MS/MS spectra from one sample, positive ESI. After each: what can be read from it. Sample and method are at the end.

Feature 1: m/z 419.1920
102.055 100 C4H8NO2+
130.051 89
86.095 63
394.169 61
148.063 61 C8H8N2O+•
259.092 57 C10H15N2O6+
84.044 50 C4H6NO+
412.182 43
241.082 43 C10H13N2O5+
241.121 33
197.097 33 C14H13O+
84.081 32 C5H10N+
187.110 28 C11H13N3+•
225.090 26 C13H11N3O+•
What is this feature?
Ion formula C20H27N4O6+; adduct and structure open. Another ion of the same compound would help confirm this. Retention time: 91 s.

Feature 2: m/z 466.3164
337.253 100 C24H33O+
319.243 57 C24H31+
412.280 48 C23H40O6+•
338.255 38
320.243 38 C16H34NO5+
213.165 33 C16H21+
131.083 23
413.282 23
292.906 21
211.150 19
241.162 19
209.133 18 C16H17+
149.015 18
201.165 18
Annotation?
Ion formula C26H44NO6+; adduct and structure open. Retention time: 253 s.

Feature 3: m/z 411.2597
213.124 100 C10H17N2O3+
116.072 19
84.081 15 C5H10N+
110.071 14 C5H8N3+
86.096 14 C5H12N+
129.102 13 C6H13N2O+
120.081 12 C8H10N+
214.127 11
171.149 10 C9H19N2O+
244.130 10 C10H18N3O4+
136.076 7 C8H10NO+
84.044 6 C4H6NO+
102.055 5 C4H8NO2+
127.087 4 C6H11N2O+
Annotation?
Ion C20H35N4O5+, likely [M+H]+ of C20H34N4O5; structure open. Retention time: 140 s.
Structure candidates for C20H34N4O5 [M+H]+, most likely first: CC(C)C(N)C(=O)NC(C(=O)N1CCCC1C(=O)N1CCCC1C(=O)O)C(C)C (0.48); something else (0.52)

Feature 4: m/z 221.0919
158.060 100 C10H8NO+ (loss of CH5NO2)
130.066 68 C9H8N+ (loss of C2H5NO3)
132.044 52 C8H6NO+ (loss of C3H7NO2)
175.087 38 C10H11N2O+ (loss of CH2O2)
157.075 35 C10H9N2+ (loss of CH2O2 + H2O)
107.049 18 C7H7O+
86.097 7
132.076 6
136.931 6
159.064 6
128.111 6
136.077 5
94.066 5
146.060 4 C9H8NO+ (loss of C2H5NO2)
Annotation?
Ion C11H13N2O3+, likely [M+H]+ of C11H12N2O3; structure open. Retention time: 74 s.
Structure candidates for C11H12N2O3 [M+H]+, most likely first: Oxindolylalanine, NC(CC1C(=O)Nc2ccccc21)C(=O)O (0.39); 2-amino-3-(3-hydroxyindol-3-yl)propanoic acid, NC(CC1(O)C=Nc2ccccc21)C(=O)O (0.05); 2-(3-amino-2-oxo-3,4-dihydro-1H-quinolin-4-yl)acetic acid, NC1C(=O)Nc2ccccc2C1CC(=O)O (0.04); NC1CC2(O)C(O)c3ccccc3N2C1=O (in silico) (0.03); something else (0.49)

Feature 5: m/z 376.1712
86.096 100 C5H12N+
102.054 65 C4H8NO2+
199.070 57
181.062 49
201.125 48 C12H15N3+•
155.082 29 C7H11N2O2+
187.107 21 C8H15N2O3+
84.046 21
247.128 19 C10H19N2O5+
217.083 19 C8H13N2O5+
127.087 16 C6H11N2O+
341.179 16
129.101 16
132.100 15
Best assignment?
Ion C15H26N3O8+, likely [M+H]+ of C15H25N3O8; structure open. Retention time: 114 s.
Structure candidates for C15H25N3O8 [M+H]+, most likely first: Glu-Asp-Leu, CC(C)CC(NC(=O)C(CC(=O)O)NC(=O)C(N)CCC(=O)O)C(=O)O (0.17); Glu-Asp-Ile, CCC(C)C(NC(=O)C(CC(=O)O)NC(=O)C(N)CCC(=O)O)C(=O)O (0.08); something else (0.75)

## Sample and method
Source given for the study: multiple bacteria species
Mass spectrometer: maXis
Medium: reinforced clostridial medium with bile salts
Extract: methanol
Method: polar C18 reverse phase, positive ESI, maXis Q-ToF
Strain: Bifidobacterium sp. MSTE12
Time: 72 h anaerobic incubation
Material: bacterial culture
Data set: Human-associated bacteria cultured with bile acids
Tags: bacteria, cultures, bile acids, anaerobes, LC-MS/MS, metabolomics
